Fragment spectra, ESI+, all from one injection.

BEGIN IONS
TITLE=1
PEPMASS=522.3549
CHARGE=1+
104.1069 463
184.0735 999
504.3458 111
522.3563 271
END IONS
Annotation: Lipid: LPC 18:1 (C26H52NO7P, [M+H]+). Elutes at 474 s.
Annotated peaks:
522.3563 C26H53NO7P+ precursor
504.3458 C26H51NO6P+ (loss of H2O)
184.0735 C5H15NO4P+
104.1069 C5H14NO+

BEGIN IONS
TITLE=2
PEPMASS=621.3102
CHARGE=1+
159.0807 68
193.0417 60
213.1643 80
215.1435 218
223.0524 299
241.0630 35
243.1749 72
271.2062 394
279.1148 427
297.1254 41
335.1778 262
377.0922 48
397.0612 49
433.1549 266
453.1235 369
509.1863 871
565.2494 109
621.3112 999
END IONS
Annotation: Likely formula C33H50O7P2 ([M+H]+, ion C33H51O7P2+). Confidence 0.96. Elutes at 720 s.
Ranked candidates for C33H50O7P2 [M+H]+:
CC(C)(C)c1ccc(OP2OCC3(CO2)COP(=O)(Oc2ccc(C(C)(C)C)cc2C(C)(C)C)OC3)c(C(C)(C)C)c1: 30%
CC(C)(C)c1ccc(OP2(=O)OCC3(CO2)COP(=O)(c2ccc(C(C)(C)C)cc2C(C)(C)C)OC3)c(C(C)(C)C)c1 (in silico): 4%
something else: 66%
Annotated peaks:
621.3112 C33H51O7P2+ precursor
565.2494 C29H43O7P2+ (loss of C4H8)
509.1863 C25H35O7P2+
453.1235 C21H27O7P2+
433.1549 C19H31O7P2+
397.0612 C17H19O7P2+
377.0922 C15H23O7P2+
335.1778 C19H28O3P+
297.1254 C15H22O4P+
279.1148 C15H20O3P+
271.2062 C19H27O+
243.1749 C17H23O+
241.0630 C11H14O4P+
223.0524 C11H12O3P+
215.1435 C15H19O+
213.1643 C16H21+
159.0807 C11H11O+

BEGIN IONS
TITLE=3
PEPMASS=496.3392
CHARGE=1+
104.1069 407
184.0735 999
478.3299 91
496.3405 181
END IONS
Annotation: LPC 16:0, C24H50NO7P, [M+H]+; lysophosphatidylcholine by its class-specific fragments. Elutes at 496 s.
Annotated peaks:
496.3405 C24H51NO7P+ precursor
478.3299 C24H49NO6P+ (loss of H2O)
184.0735 C5H15NO4P+
104.1069 C5H14NO+

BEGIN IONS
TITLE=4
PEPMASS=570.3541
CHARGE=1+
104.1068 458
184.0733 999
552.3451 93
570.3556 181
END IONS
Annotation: Fragments are those of a lysophosphatidylcholine. Mass fits LPC 22:5, C30H52NO7P, as [M+H]+. Elutes at 416 s.
Annotated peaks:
570.3556 C30H53NO7P+ precursor
552.3451 C30H51NO6P+ (loss of H2O)
184.0733 C5H15NO4P+
104.1068 C5H14NO+

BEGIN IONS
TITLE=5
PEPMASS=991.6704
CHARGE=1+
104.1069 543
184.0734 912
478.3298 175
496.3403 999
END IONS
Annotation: Ion formula C48H101N2O14P2+; adduct and structure open. Likely class: Glycerophospholipids. Confidence 0.99. Elutes at 458 s.
Annotated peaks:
184.0734 C5H15NO4P+
104.1069 C5H14NO+

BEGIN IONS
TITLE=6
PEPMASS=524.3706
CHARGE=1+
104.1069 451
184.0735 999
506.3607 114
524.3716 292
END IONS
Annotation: Fragments are those of a lysophosphatidylcholine. Mass fits LPC 18:0, C26H54NO7P, as [M+H]+. Elutes at 559 s.
Annotated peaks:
524.3716 C26H55NO7P+ precursor
506.3607 C26H53NO6P+ (loss of H2O)
184.0735 C5H15NO4P+
104.1069 C5H14NO+

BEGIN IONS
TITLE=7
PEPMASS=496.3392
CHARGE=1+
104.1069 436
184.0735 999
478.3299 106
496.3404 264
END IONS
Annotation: Level 3: LPC 16:0 | C24H50NO7P | [M+H]+. Elutes at 505 s.
Annotated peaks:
496.3404 C24H51NO7P+ precursor
478.3299 C24H49NO6P+ (loss of H2O)
184.0735 C5H15NO4P+
104.1069 C5H14NO+

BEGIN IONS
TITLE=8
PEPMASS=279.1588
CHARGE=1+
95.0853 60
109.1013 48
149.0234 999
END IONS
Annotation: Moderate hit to Dibutyl phthalate, CCCCOC(=O)c1ccccc1C(=O)OCCCC; C16H22O4 as [M+H]+. The formula is firmer than the structure. Elutes at 520 s.
Annotated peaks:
149.0234 C8H5O3+
109.1013 C8H13+
95.0853 C7H11+

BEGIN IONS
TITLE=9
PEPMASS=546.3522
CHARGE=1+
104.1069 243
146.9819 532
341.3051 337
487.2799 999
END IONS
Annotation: [M+Na]+ of LPC 18:0, C26H54NO7P; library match, given at the level the spectrum supports. Elutes at 534 s.
Annotated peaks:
487.2799 C23H45NaO7P+ (loss of C3H9N)
341.3051 C21H41O3+
146.9819 C2H5NaO4P+
104.1069 C5H14NO+

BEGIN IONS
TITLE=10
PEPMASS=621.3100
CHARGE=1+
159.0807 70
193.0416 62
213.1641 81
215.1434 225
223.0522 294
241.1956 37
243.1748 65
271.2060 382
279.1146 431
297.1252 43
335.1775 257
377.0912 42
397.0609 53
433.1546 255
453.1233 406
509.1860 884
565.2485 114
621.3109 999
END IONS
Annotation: Likely formula C33H50O7P2 ([M+H]+, ion C33H51O7P2+). Confidence 0.96. Elutes at 731 s.
Ranked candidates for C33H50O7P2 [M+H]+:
CC(C)(C)c1ccc(OP2OCC3(CO2)COP(=O)(Oc2ccc(C(C)(C)C)cc2C(C)(C)C)OC3)c(C(C)(C)C)c1: 30%
CC(C)(C)c1ccc(OP2(=O)OCC3(CO2)COP(=O)(c2ccc(C(C)(C)C)cc2C(C)(C)C)OC3)c(C(C)(C)C)c1 (in silico): 4%
something else: 66%
Annotated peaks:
621.3109 C33H51O7P2+ precursor
565.2485 C29H43O7P2+ (loss of C4H8)
509.1860 C25H35O7P2+
453.1233 C21H27O7P2+
433.1546 C19H31O7P2+
397.0609 C17H19O7P2+
377.0912 C15H23O7P2+
335.1775 C19H28O3P+
297.1252 C15H22O4P+
279.1146 C15H20O3P+
271.2060 C19H27O+
243.1748 C17H23O+
241.1956 C18H25+
223.0522 C11H12O3P+
215.1434 C15H19O+
213.1641 C16H21+
159.0807 C11H11O+

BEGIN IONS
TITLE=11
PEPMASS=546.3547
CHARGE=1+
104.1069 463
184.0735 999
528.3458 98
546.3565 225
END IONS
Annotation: Lipid: LPC 20:3 (C28H52NO7P, [M+H]+). Double-bond position and branching are not determined. Elutes at 438 s.
Annotated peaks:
546.3565 C28H53NO7P+ precursor
528.3458 C28H51NO6P+ (loss of H2O)
184.0735 C5H15NO4P+
104.1069 C5H14NO+

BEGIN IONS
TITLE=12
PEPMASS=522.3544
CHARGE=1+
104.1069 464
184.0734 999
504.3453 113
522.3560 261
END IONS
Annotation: Lipid: LPC 18:1 (C26H52NO7P, [M+H]+). Elutes at 483 s.
Annotated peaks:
522.3560 C26H53NO7P+ precursor
504.3453 C26H51NO6P+ (loss of H2O)
184.0734 C5H15NO4P+
104.1069 C5H14NO+

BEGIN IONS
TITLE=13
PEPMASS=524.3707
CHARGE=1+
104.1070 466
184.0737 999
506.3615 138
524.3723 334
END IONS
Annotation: [M+H]+ of LPC 18:0, C26H54NO7P (rule-based lipid annotation). Elutes at 540 s.
Annotated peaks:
524.3723 C26H55NO7P+ precursor
506.3615 C26H53NO6P+ (loss of H2O)
184.0737 C5H15NO4P+
104.1070 C5H14NO+

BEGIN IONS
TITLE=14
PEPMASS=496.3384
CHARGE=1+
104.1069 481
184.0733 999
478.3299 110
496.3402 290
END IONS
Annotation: Fragments are those of a lysophosphatidylcholine. Mass fits LPC 16:0, C24H50NO7P, as [M+H]+. Elutes at 458 s.
Annotated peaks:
496.3402 C24H51NO7P+ precursor
478.3299 C24H49NO6P+ (loss of H2O)
184.0733 C5H15NO4P+
104.1069 C5H14NO+

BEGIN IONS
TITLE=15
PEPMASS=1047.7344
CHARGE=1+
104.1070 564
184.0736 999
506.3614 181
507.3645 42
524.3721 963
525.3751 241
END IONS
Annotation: Ion formula C52H109N2O14P2+; adduct and structure open. Confidence 0.99. Elutes at 543 s.
Annotated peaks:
184.0736 C5H15NO4P+
104.1070 C5H14NO+

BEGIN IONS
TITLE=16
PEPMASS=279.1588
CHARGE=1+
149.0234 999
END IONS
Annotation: Likely formula C16H22O4 ([M+H]+, ion C16H23O4+). Likely class: Benzene and substituted derivatives. Confidence 0.95. Elutes at 638 s.
Ranked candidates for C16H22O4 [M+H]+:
Dibutyl phthalate, CCCCOC(=O)c1ccccc1C(=O)OCCCC: 30%
Diisobutyl phthalate, CC(C)COC(=O)c1ccccc1C(=O)OCC(C)C: 7%
Octyl hydrogen phthalate, CCCCCCCCOC(=O)c1ccccc1C(=O)O: 5%
something else: 58%
Annotated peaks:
149.0234 C8H5O3+

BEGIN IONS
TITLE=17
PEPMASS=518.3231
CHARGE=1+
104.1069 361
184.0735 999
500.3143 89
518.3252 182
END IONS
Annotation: Lipid: LPC 18:3 (C26H48NO7P, [M+H]+). Elutes at 363 s.
Annotated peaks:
518.3252 C26H49NO7P+ precursor
500.3143 C26H47NO6P+ (loss of H2O)
184.0735 C5H15NO4P+
104.1069 C5H14NO+

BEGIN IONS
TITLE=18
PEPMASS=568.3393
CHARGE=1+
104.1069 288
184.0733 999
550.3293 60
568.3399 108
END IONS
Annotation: [M+H]+ of LPC 22:6, C30H50NO7P (rule-based lipid annotation). Elutes at 387 s.
Annotated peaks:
568.3399 C30H51NO7P+ precursor
550.3293 C30H49NO6P+ (loss of H2O)
184.0733 C5H15NO4P+
104.1069 C5H14NO+

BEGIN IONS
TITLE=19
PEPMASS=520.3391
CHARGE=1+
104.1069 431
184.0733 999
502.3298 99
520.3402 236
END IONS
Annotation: Lipid: LPC 18:2 (C26H50NO7P, [M+H]+). Elutes at 423 s.
Annotated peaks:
520.3402 C26H51NO7P+ precursor
502.3298 C26H49NO6P+ (loss of H2O)
184.0733 C5H15NO4P+
104.1069 C5H14NO+

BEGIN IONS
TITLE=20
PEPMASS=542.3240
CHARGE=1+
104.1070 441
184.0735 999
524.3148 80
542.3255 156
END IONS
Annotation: LPC 20:5, C28H48NO7P, [M+H]+; lysophosphatidylcholine by its class-specific fragments. Elutes at 363 s.
Annotated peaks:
542.3255 C28H49NO7P+ precursor
524.3148 C28H47NO6P+ (loss of H2O)
184.0735 C5H15NO4P+
104.1070 C5H14NO+

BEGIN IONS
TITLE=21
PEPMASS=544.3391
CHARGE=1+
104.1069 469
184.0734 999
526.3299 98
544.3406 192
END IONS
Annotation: lysophosphatidylcholine; LPC 20:4; C28H50NO7P; [M+H]+. Elutes at 405 s.
Annotated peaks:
544.3406 C28H51NO7P+ precursor
526.3299 C28H49NO6P+ (loss of H2O)
184.0734 C5H15NO4P+
104.1069 C5H14NO+

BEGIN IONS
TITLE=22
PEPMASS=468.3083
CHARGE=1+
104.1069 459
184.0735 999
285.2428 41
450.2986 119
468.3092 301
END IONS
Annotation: Fragments are those of a lysophosphatidylcholine. Mass fits LPC 14:0, C22H46NO7P, as [M+H]+. Elutes at 368 s.
Annotated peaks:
468.3092 C22H47NO7P+ precursor
450.2986 C22H45NO6P+ (loss of H2O)
285.2428 C17H33O3+
184.0735 C5H15NO4P+
104.1069 C5H14NO+

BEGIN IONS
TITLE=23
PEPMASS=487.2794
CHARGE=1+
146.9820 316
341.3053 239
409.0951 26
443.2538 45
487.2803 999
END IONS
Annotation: Likely formula C23H45O7P ([M+Na]+, ion C23H45NaO7P+). Confidence 0.90. Elutes at 546 s.
Ranked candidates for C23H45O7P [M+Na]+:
CCCCCCCCCCCCCCCCCC(=O)OCC(O)COP1(=O)OCCO1 (in silico): 19%
something else: 81%
Annotated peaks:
487.2803 C23H45NaO7P+ precursor
443.2538 C21H41NaO6P+ (loss of C2H4O)
341.3053 C21H41O3+
146.9820 C2H5NaO4P+

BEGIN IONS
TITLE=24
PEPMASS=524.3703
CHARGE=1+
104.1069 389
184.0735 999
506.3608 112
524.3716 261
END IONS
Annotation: Level 3: LPC 18:0 | C26H54NO7P | [M+H]+. Elutes at 587 s.
Annotated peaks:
524.3716 C26H55NO7P+ precursor
506.3608 C26H53NO6P+ (loss of H2O)
184.0735 C5H15NO4P+
104.1069 C5H14NO+

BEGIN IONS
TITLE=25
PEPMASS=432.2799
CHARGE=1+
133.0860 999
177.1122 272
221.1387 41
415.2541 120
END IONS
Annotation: C18H38O10, seen as [M+NH4]+; assigned to Nonaethylene glycol, OCCOCCOCCOCCOCCOCCOCCOCCOCCO. Likely class: Organooxygen compounds. Confidence 0.92. Elutes at 146 s.
Ranked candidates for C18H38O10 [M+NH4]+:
Nonaethylene glycol, OCCOCCOCCOCCOCCOCCOCCOCCOCCO: 92%
something else: 8%
Annotated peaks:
415.2541 C18H39O10+ (loss of NH3)
221.1387 C10H21O5+ from *CCOCCOCCOCCOCCO
177.1122 C8H17O4+ from *CCOCCOCCOCCO
133.0860 C6H13O3+ from *CCOCCOCCO

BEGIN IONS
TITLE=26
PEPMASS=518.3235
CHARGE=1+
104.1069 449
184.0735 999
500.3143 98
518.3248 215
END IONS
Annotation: Lipid: LPC 18:3 (C26H48NO7P, [M+H]+). The chain is known only by its carbons and double bonds. Elutes at 373 s.
Annotated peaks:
518.3248 C26H49NO7P+ precursor
500.3143 C26H47NO6P+ (loss of H2O)
184.0735 C5H15NO4P+
104.1069 C5H14NO+

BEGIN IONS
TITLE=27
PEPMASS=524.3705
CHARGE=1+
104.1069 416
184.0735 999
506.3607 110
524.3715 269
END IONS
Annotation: lysophosphatidylcholine; LPC 18:0; C26H54NO7P; [M+H]+. Elutes at 571 s.
Annotated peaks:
524.3715 C26H55NO7P+ precursor
506.3607 C26H53NO6P+ (loss of H2O)
184.0735 C5H15NO4P+
104.1069 C5H14NO+

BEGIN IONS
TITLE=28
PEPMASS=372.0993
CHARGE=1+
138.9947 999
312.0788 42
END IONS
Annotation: Ion formula C20H19ClNO4+; adduct and structure open. Likely class: Indoles and derivatives. Confidence 0.93. Elutes at 309 s.
Annotated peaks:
312.0788 C18H15ClNO2+ (loss of C2H4O2)
138.9947 C7H4ClO+

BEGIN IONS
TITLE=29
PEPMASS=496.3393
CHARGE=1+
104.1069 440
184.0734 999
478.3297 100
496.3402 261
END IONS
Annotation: lysophosphatidylcholine; LPC 16:0; C24H50NO7P; [M+H]+. Elutes at 467 s.
Annotated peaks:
496.3402 C24H51NO7P+ precursor
478.3297 C24H49NO6P+ (loss of H2O)
184.0734 C5H15NO4P+
104.1069 C5H14NO+

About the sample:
Sample origin: Homo sapiens
MS platform: LTQ Velos ETD
Study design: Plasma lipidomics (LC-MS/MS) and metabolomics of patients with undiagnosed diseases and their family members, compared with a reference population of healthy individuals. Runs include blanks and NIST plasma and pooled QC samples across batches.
Method: LC-MS/MS lipidomics, positive mode
Material: blood plasma
Clinical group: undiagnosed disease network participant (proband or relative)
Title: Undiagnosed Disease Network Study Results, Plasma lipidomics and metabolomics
